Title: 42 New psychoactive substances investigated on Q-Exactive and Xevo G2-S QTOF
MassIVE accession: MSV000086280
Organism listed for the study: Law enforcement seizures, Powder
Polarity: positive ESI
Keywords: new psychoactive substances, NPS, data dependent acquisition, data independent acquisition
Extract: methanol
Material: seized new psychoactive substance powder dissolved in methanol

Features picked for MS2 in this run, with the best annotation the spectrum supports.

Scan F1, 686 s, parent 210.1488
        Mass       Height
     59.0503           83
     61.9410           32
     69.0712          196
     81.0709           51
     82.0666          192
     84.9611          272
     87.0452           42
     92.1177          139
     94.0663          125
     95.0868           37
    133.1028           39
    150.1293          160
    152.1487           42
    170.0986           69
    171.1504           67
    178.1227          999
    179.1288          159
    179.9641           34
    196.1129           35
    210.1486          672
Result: Likely formula C12H19NO2 ([M+H]+, ion C12H20NO2+).

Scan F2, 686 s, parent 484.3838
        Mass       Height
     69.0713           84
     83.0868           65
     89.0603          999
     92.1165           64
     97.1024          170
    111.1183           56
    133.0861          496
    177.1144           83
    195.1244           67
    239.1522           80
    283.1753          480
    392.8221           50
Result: Likely formula C24H50O8 ([M+NH4]+, ion C24H54NO8+).
Structure candidates for C24H50O8 [M+NH4]+, most likely first: OCCCCCCCCCCCCOCCOCCOCCOCCOCCOCCO (0.26); CCCCCCCCCCC(O)COCCOCCOCCOCCOCCOCCO (0.06); none of these (0.68)

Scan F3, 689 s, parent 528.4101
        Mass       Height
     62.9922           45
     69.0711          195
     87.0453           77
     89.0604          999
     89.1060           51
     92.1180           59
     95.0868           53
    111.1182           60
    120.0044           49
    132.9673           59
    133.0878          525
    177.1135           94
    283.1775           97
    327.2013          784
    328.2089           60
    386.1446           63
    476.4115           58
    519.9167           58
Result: Likely formula C26H54O9 ([M+NH4]+, ion C26H58NO9+).
Structure candidates for C26H54O9 [M+NH4]+, most likely first: CCCCCCCCCCC(O)COCCOCCOCCOCCOCCOCCOCCO (0.15); OCCCCCCCCCCCCOCCOCCOCCOCCOCCOCCOCCO (in silico) (0.05); CCCCCCCCCCCC(O)OCCOCCOCCOCCOCCOCCOCCO (in silico) (0.03); none of these (0.77)

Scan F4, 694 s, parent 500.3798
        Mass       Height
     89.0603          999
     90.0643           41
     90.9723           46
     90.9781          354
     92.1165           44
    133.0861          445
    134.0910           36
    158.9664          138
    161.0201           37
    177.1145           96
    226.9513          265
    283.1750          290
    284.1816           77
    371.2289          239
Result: Likely formula C24H50O9 ([M+NH4]+, ion C24H54NO9+).

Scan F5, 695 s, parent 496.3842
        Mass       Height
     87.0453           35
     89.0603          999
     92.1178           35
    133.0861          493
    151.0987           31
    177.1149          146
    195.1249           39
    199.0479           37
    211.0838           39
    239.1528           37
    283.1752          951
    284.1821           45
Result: Peaks explained: 283.1752 C12H27O7+, 133.0861 C6H13O3+, 89.0603 C4H9O2+. Likely formula C25H50O8 ([M+NH4]+, ion C25H54NO8+).

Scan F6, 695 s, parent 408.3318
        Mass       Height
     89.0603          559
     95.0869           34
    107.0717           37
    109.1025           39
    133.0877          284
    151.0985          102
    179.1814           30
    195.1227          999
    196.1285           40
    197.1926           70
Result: Likely formula C21H42O6 ([M+NH4]+, ion C21H46NO6+).

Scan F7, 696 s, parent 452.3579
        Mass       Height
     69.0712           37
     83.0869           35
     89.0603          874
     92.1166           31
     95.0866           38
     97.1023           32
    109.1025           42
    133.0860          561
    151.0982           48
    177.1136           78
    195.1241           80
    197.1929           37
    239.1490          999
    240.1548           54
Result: Assigned ions: 239.1490 C10H23O6+, 89.0603 C4H9O2+. Likely formula C23H46O7 ([M+NH4]+, ion C23H50NO7+).

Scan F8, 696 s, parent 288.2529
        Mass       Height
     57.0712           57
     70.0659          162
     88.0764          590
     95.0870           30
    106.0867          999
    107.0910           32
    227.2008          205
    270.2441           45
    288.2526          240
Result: Neutral formula C16H33NO3 ([M+H]+); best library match Lauryl diethanolamide, SMILES CCCCCCCCCCCC(=O)N(CCO)CCO. Branching and double-bond position are not determined by this spectrum.

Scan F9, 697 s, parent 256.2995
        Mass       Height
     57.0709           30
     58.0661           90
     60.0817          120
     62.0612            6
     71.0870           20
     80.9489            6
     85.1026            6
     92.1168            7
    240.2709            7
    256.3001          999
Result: Trimethyltetradecylammonium, CCCCCCCCCCCCCC[N+](C)(C)C or a close isomer (C17H38N, [M]+).
Structure candidates for C17H38N [M]+, most likely first: Trimethyltetradecylammonium, CCCCCCCCCCCCCC[N+](C)(C)C (0.93); none of these (0.07)

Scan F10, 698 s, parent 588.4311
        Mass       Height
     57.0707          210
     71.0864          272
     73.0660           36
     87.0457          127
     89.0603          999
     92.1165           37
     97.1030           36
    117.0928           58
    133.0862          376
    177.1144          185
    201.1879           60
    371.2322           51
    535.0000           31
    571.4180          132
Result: Main product ions: 133.0862 C6H13O3+, 89.0603 C4H9O2+, 71.0864 C5H11+, 57.0707 C4H9+. Likely formula C28H58O11 ([M+NH4]+, ion C28H62NO11+). Likely class: Organooxygen compounds.
Structure candidates for C28H58O11 [M+NH4]+, most likely first: CCCCCCCCOCCOCCOCCOCCOCCOCCOCCOCCOCCOCCO (0.50); CCCCC(CC)COCCOCCOCCOCCOCCOCCOCCOCCOCCOCCO (0.06); none of these (0.44)

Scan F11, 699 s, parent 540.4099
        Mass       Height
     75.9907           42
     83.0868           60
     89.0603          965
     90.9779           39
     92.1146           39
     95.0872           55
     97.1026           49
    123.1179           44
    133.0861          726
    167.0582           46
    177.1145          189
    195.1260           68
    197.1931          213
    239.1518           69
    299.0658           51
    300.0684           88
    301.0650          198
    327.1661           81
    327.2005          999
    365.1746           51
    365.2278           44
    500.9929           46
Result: Fragments: 327.2005 C14H31O8+, 327.1661 C13H27O9+, 239.1518 C10H23O6+, 177.1145 C8H17O4+, 133.0861 C6H13O3+, 89.0603 C4H9O2+. Likely formula C27H54O9 ([M+NH4]+, ion C27H58NO9+).

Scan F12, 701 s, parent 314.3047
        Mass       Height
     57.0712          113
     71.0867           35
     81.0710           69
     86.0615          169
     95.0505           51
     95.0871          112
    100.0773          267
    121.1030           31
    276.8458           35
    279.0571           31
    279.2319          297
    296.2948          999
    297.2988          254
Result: Fragment formulas: 296.2948 C19H38NO+, 100.0773 C5H10NO+, 95.0871 C7H11+, 86.0615 C4H8NO+, 81.0710 C6H9+, 57.0712 C4H9+. Likely formula C19H39NO2 ([M+H]+, ion C19H40NO2+).

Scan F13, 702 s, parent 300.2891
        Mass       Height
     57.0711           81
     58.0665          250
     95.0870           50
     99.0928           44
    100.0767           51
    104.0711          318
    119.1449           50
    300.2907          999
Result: The ion is C18H38NO2+.
Structure candidates, most likely first: laurcetium, CCCCCCCCCCCC[N+](C)(C)CC(=O)OCC as [M]+ (0.06); carboxymethyl-dimethyl-tetradecylazanium, CCCCCCCCCCCCCC[N+](C)(C)CC(=O)O as [M+H]+ (0.04); none of these (0.90)

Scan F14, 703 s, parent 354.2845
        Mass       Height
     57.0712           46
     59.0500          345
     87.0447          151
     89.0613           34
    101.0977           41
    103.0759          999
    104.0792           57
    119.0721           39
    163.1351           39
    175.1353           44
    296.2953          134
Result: Likely formula C17H36O6 ([M+NH4]+, ion C17H40NO6+).
Structure candidates for C17H36O6 [M+NH4]+, most likely first: CCCCOCCOCCOCOCCOCCOCCCC (0.42); none of these (0.58)

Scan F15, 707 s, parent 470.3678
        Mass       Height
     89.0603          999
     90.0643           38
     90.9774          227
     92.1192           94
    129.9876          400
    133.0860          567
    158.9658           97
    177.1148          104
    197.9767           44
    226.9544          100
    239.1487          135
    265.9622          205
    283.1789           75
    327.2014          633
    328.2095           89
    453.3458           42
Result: Fragment formulas: 327.2014 C14H31O8+, 133.0860 C6H13O3+, 89.0603 C4H9O2+. Likely formula C23H48O8 ([M+NH4]+, ion C23H52NO8+).
Structure candidates for C23H48O8 [M+NH4]+, most likely first: CCCCCCCCCOCCOCCOCCOCCOCCOCCOCCO (0.08); CCCCCCCC(C)OCCOCCOCCOCCOCCOCCOCCO (in silico) (0.05); none of these (0.87)

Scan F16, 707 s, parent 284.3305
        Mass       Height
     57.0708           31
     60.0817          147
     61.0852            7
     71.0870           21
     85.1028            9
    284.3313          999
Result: Likely formula C19H42N ([M]+, ion C19H42N+).
Structure candidates for C19H42N [M]+, most likely first: cetrimonium, CCCCCCCCCCCCCCCC[N+](C)(C)C (0.18); none of these (0.82)

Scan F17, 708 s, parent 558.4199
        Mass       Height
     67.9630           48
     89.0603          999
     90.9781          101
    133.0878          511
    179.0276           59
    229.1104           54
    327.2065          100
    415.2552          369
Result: Likely formula C27H56O10 ([M+NH4]+, ion C27H60NO10+).
Structure candidates for C27H56O10 [M+NH4]+, most likely first: CCCCCCCCCOCCOCCOCCOCCOCCOCCOCCOCCOCCO (0.15); CCCCCCCC(C)OCCOCCOCCOCCOCCOCCOCCOCCOCCO (in silico) (0.06); none of these (0.79)

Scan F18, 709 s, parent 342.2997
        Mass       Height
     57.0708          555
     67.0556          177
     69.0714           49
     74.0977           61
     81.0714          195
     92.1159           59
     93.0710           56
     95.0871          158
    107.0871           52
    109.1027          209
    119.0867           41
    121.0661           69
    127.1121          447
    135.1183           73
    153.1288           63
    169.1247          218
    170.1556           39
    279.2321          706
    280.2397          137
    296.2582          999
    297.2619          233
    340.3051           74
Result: Fragments: 296.2582 C18H34NO2+, 279.2321 C18H31O2+, 57.0708 C4H9+. The ion is C20H40NO3+.

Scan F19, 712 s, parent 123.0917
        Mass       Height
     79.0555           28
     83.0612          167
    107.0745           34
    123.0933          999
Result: Likely formula C7H10N2 ([M+H]+, ion C7H11N2+).

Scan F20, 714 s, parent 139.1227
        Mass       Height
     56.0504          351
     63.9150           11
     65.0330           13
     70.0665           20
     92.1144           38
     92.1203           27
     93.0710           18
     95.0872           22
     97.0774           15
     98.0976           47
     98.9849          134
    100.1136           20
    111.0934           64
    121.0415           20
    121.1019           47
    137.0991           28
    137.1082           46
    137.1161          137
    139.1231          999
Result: Peaks explained: 111.0934 C6H11N2+, 98.0976 C6H12N+, 95.0872 C7H11+, 56.0504 C3H6N+. The ion is C8H15N2+.
Structure candidates for C8H14N2 [M+H]+, most likely first: 3-piperidin-1-ylpropanenitrile, N#CCCN1CCCCC1 (0.13); none of these (0.87)

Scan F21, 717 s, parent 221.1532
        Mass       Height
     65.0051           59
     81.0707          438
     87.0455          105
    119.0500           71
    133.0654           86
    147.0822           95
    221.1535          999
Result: The ion is C14H21O2+.

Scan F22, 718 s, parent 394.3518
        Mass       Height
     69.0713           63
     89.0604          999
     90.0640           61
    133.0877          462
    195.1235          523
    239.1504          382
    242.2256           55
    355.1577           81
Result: Main product ions: 195.1235 C8H19O5+, 69.0713 C5H9+. Likely formula C21H44O5 ([M+NH4]+, ion C21H48NO5+).
Structure candidates for C21H44O5 [M+NH4]+, most likely first: 2-[2-[2-(2-tridecoxyethoxy)ethoxy]ethoxy]ethanol, CCCCCCCCCCCCCOCCOCCOCCOCCO (0.13); 2-[2-[2-(2-tridecan-7-yloxyethoxy)ethoxy]ethoxy]ethanol, CCCCCCC(CCCCCC)OCCOCCOCCOCCO (0.06); CCCCCCCCCCCC(C)OCCOCCOCCOCCO (in silico) (0.04); none of these (0.77)

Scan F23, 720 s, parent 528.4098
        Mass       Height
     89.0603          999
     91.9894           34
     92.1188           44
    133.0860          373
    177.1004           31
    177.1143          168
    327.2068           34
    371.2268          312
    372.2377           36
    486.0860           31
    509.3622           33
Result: Likely formula C26H54O9 ([M+NH4]+, ion C26H58NO9+).
Structure candidates for C26H54O9 [M+NH4]+, most likely first: CCCCCCCCCCOCCOCCOCCOCCOCCOCCOCCOCCO (0.12); CCCCCCC(CCC)OCCOCCOCCOCCOCCOCCOCCOCCO (0.07); CCCCCCCCC(C)OCCOCCOCCOCCOCCOCCOCCOCCO (in silico) (0.04); none of these (0.77)

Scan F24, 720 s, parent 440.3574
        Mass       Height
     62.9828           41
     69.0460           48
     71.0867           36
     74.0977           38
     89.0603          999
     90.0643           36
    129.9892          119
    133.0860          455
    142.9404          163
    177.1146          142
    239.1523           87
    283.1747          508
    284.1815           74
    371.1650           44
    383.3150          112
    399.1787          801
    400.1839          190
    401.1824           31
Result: Likely formula C22H46O7 ([M+NH4]+, ion C22H50NO7+).
Structure candidates for C22H46O7 [M+NH4]+, most likely first: CCCCCCCCC(C)OCCOCCOCCOCCOCCOCCO (in silico) (0.10); CCCCCC(CCCC)OCCOCCOCCOCCOCCOCCO (0.08); CCCCCCC(CCC)OCCOCCOCCOCCOCCOCCO (0.06); CCCCCCCCCCOCCOCCOCCOCCOCCOCCO (0.04); CCCCCCCC(CC)OCCOCCOCCOCCOCCOCCO (in silico) (0.04); none of these (0.68)

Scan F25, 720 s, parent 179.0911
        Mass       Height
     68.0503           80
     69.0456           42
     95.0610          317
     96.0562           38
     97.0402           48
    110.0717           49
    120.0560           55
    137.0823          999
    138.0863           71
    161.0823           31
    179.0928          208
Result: Assigned ions: 137.0823 C6H9N4+, 120.0560 C6H6N3+, 110.0717 C5H8N3+, 97.0402 C4H5N2O+, 95.0610 C5H7N2+, 68.0503 C4H6N+. Likely formula C8H10N4O ([M+H]+, ion C8H11N4O+).
